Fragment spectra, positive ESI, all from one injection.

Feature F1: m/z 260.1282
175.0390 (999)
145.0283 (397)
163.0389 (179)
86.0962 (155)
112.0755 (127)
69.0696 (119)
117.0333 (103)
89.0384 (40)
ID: C15H17NO3, seen as [M+H]+. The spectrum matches Ilepcimide, O=C(C=Cc1ccc2c(c1)OCO2)N1CCCCC1 (MSI level 2). (Cinnamic acids and derivatives). Retention 494 s.
Peak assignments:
- 69.0696 C5H9+
- 86.0962 C5H12N+
- 89.0384 C7H5+
- 112.0755 C6H10NO+
- 117.0333 C8H5O+
- 145.0283 C9H5O2+
- 163.0389 C9H7O3+ caffeoyl acylium
- 175.0390 C10H7O3+ loss of C5H11N

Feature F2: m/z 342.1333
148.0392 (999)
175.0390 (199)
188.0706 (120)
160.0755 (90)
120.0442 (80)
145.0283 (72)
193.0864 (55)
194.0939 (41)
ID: Tentative composition C19H20NO5+. Confidence 0.59. Retention 449 s.
Peak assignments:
- 120.0442 C7H6NO+
- 145.0283 C9H5O2+
- 148.0392 C8H6NO2+
- 160.0755 C10H10NO+
- 175.0390 C10H7O3+
- 188.0706 C11H10NO2+
- 193.0864 C11H13O3+

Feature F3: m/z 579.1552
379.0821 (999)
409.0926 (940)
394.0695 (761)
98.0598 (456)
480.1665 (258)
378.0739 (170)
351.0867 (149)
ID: No confident match or formula. Retention 481 s.

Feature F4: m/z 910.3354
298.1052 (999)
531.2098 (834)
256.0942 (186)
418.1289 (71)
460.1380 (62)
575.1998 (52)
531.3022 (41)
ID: No confident match or formula. Retention 487 s.

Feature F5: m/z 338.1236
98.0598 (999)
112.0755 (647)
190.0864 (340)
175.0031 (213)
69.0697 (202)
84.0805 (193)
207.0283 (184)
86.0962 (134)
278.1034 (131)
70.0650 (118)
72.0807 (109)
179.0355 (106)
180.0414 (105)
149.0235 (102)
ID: Likely formula C16H19NO7 ([M+H]+, ion C16H20NO7+). Confidence 0.92. Retention 467 s.
Peak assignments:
- 69.0697 C5H9+
- 70.0650 C4H8N+
- 72.0807 C4H10N+
- 84.0805 C5H10N+
- 86.0962 C5H12N+
- 98.0598 C5H8NO+
- 112.0755 C6H10NO+
- 149.0235 C8H5O3+
- 180.0414 C9H8O4+•
- 190.0864 C11H12NO2+
- 207.0283 C10H7O5+

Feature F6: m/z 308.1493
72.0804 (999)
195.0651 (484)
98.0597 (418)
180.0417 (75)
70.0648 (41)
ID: Ion formula C16H22NO5+; adduct and structure open. Likely class: Benzodioxoles. Confidence 0.99. Retention 468 s.
Peak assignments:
- 70.0648 C4H8N+
- 72.0804 C4H10N+
- 98.0597 C5H8NO+
- 195.0651 C10H11O4+

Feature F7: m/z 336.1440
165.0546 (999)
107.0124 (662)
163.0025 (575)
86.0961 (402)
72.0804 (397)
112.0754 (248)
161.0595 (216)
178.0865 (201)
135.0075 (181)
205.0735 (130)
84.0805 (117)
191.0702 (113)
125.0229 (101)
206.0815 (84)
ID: Ion formula C17H22NO6+; adduct and structure open. Confidence 0.97. Retention 499 s.
Peak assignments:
- 72.0804 C4H10N+
- 84.0805 C5H10N+
- 86.0961 C5H12N+
- 112.0754 C6H10NO+
- 125.0229 C6H5O3+
- 161.0595 C10H9O2+
- 165.0546 C9H9O3+
- 178.0865 C10H12NO2+
- 191.0702 C11H11O3+
- 205.0735 C11H11NO3+•
- 206.0815 C11H12NO3+

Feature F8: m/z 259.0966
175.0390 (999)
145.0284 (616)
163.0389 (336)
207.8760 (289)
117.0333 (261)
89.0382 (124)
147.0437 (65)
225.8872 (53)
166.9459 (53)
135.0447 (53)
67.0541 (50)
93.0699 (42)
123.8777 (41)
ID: Ion formula C15H15O4+; adduct and structure open. Confidence 0.98. Retention 501 s.
Peak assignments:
- 67.0541 C5H7+
- 89.0382 C7H5+
- 93.0699 C7H9+
- 117.0333 C8H5O+
- 135.0447 C8H7O2+
- 145.0284 C9H5O2+
- 147.0437 C9H7O2+
- 163.0389 C9H7O3+ loss of C6H8O
- 175.0390 C10H7O3+ loss of C5H8O

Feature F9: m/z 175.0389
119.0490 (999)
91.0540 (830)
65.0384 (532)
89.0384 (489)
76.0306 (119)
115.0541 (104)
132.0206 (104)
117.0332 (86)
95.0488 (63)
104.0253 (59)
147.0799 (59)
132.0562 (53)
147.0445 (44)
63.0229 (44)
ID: Ion formula C10H7O3+; adduct and structure open. Confidence 1.00. Retention 472 s.
Peak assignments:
- 63.0229 C5H3+
- 76.0306 C6H4+•
- 89.0384 C7H5+ loss of C3H2O3
- 91.0540 C7H7+ loss of C3O3
- 117.0332 C8H5O+ loss of C2H2O2
- 119.0490 C8H7O+ loss of C2O2
- 147.0445 C9H7O2+ loss of CO

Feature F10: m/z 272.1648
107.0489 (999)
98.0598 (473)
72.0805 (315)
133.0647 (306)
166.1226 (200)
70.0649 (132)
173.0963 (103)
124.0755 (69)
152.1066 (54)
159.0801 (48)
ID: Likely formula C17H21NO2 ([M+H]+, ion C17H22NO2+). Confidence 0.75. Retention 495 s.
Peak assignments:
- 70.0649 C4H8N+
- 72.0805 C4H10N+
- 98.0598 C5H8NO+
- 107.0489 C7H7O+
- 124.0755 C7H10NO+
- 133.0647 C9H9O+
- 152.1066 C9H14NO+
- 159.0801 C11H11O+
- 166.1226 C10H16NO+
- 173.0963 C12H13O+ loss of C5H9NO
Possible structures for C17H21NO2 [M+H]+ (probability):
- O=C(C=CC=CCCc1ccc(O)cc1)N1CCCC1 (in silico) (15%)
- none of these (85%)

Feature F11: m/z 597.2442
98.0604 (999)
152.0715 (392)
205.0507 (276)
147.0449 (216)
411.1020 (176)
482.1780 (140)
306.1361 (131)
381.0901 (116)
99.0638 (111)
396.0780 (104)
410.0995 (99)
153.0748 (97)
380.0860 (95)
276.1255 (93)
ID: No annotation. Retention 496 s.

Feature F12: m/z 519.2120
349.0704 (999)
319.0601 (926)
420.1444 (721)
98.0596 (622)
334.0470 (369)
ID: Ion formula C29H31N2O7+; adduct and structure open. Another ion of the same compound would help confirm this. Confidence 0.91. Retention 452 s.
Peak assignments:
- 98.0596 C5H8NO+
- 319.0601 C19H11O5+
- 334.0470 C19H10O6+•
- 349.0704 C20H13O6+
- 420.1444 C24H22NO6+ loss of C5H9NO

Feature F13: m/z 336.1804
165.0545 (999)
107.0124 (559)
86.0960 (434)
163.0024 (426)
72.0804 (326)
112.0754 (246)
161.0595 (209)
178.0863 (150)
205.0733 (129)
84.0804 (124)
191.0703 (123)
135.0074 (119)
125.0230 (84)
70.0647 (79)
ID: Likely formula C18H25NO5 ([M+H]+, ion C18H26NO5+). Confidence 0.87. Retention 499 s.
Peak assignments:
- 70.0647 C4H8N+
- 72.0804 C4H10N+
- 84.0804 C5H10N+
- 86.0960 C5H12N+
- 112.0754 C6H10NO+
- 125.0230 C6H5O3+
- 161.0595 C10H9O2+
- 165.0545 C9H9O3+
- 178.0863 C10H12NO2+
- 191.0703 C11H11O3+
- 205.0733 C11H11NO3+•

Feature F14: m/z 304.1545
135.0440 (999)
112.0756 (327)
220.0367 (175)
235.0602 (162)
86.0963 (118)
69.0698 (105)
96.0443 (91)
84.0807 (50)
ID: Likely formula C17H21NO4 ([M+H]+, ion C17H22NO4+). Likely class: Benzodioxoles. Confidence 0.94. Retention 500 s.
Peak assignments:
- 69.0698 C5H9+
- 84.0807 C5H10N+
- 86.0963 C5H12N+
- 96.0443 C5H6NO+
- 112.0756 C6H10NO+
- 135.0440 C8H7O2+
Possible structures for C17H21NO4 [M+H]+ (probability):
- O=C(CCc1ccc2c(c1)OCO2)CC(=O)N1CCCCC1 (in silico) (17%)
- none of these (83%)

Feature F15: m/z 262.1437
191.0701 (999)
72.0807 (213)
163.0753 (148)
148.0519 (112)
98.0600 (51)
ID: Level 3: related to the [M+H]+ ion of Piperlotine A, COc1ccc(C=CC(=O)N2CCCC2)cc1, with +CH2O (+30.0106 Da). (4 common, 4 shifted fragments) Likely C15H19NO3, observed as [M+H]+. The scaffold is a hypothesis. Retention 488 s.
Peak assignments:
- 72.0807 C4H10N+
- 98.0600 C5H8NO+
- 148.0519 C9H8O2+•
- 163.0753 C10H11O2+ loss of C5H9NO
- 191.0701 C11H11O3+ loss of C4H9N

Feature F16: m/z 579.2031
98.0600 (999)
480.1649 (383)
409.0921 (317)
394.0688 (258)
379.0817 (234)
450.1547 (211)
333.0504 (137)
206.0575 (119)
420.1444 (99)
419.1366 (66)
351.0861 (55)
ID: Not annotated. Retention 462 s.

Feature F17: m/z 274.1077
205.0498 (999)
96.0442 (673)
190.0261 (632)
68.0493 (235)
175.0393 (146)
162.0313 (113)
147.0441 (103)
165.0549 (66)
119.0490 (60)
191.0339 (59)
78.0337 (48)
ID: Likely formula C15H15NO4 ([M+H]+, ion C15H16NO4+). Likely class: Benzodioxoles. Confidence 0.95. Retention 491 s.
Peak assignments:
- 68.0493 C4H6N+
- 78.0337 C5H4N+
- 96.0442 C5H6NO+
- 119.0490 C8H7O+
- 147.0441 C9H7O2+
- 162.0313 C9H6O3+•
- 165.0549 C9H9O3+
- 175.0393 C10H7O3+ loss of C5H9NO
- 190.0261 C10H6O4+•
- 191.0339 C10H7O4+ loss of C5H9N
- 205.0498 C11H9O4+ loss of C4H7N
Possible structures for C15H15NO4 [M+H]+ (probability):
- COc1cc2c(cc1C=CC(=O)N1C=CCC1)OCO2 (in silico) (20%)
- none of these (80%)

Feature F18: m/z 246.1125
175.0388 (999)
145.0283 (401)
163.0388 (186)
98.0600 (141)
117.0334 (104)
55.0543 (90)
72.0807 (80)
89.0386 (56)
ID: Ion formula C14H16NO3+; adduct and structure open. Likely class: Benzodioxoles. Confidence 1.00. Retention 450 s.
Peak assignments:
- 55.0543 C4H7+
- 72.0807 C4H10N+
- 89.0386 C7H5+
- 98.0600 C5H8NO+
- 117.0334 C8H5O+
- 145.0283 C9H5O2+
- 163.0388 C9H7O3+ loss of C5H9N
- 175.0388 C10H7O3+ loss of C4H9N

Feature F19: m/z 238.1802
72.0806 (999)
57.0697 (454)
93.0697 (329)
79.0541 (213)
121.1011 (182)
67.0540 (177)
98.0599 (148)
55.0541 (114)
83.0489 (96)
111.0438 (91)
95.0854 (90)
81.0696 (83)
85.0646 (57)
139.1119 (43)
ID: Ion formula C14H24NO2+; adduct and structure open. Confidence 0.99. Retention 478 s.
Peak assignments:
- 55.0541 C4H7+
- 57.0697 C4H9+
- 67.0540 C5H7+
- 72.0806 C4H10N+
- 79.0541 C6H7+
- 81.0696 C6H9+
- 83.0489 C5H7O+
- 85.0646 C5H9O+
- 93.0697 C7H9+
- 95.0854 C7H11+
- 98.0599 C5H8NO+
- 111.0438 C6H7O2+
- 121.1011 C9H13+
- 139.1119 C9H15O+ loss of C5H9NO

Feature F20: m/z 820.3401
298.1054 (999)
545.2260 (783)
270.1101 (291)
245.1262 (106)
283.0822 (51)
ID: No confident match or formula. Retention 464 s.

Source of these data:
Source: Piper
Acquired on: Orbitrap ID-X
Preparation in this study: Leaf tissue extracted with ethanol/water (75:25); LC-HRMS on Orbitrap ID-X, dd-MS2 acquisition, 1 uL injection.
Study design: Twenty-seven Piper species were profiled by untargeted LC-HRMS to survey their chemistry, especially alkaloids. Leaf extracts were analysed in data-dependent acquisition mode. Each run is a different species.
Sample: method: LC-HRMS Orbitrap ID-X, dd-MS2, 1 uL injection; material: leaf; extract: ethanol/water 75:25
Title: Piper Plants LC-HRMS Screening
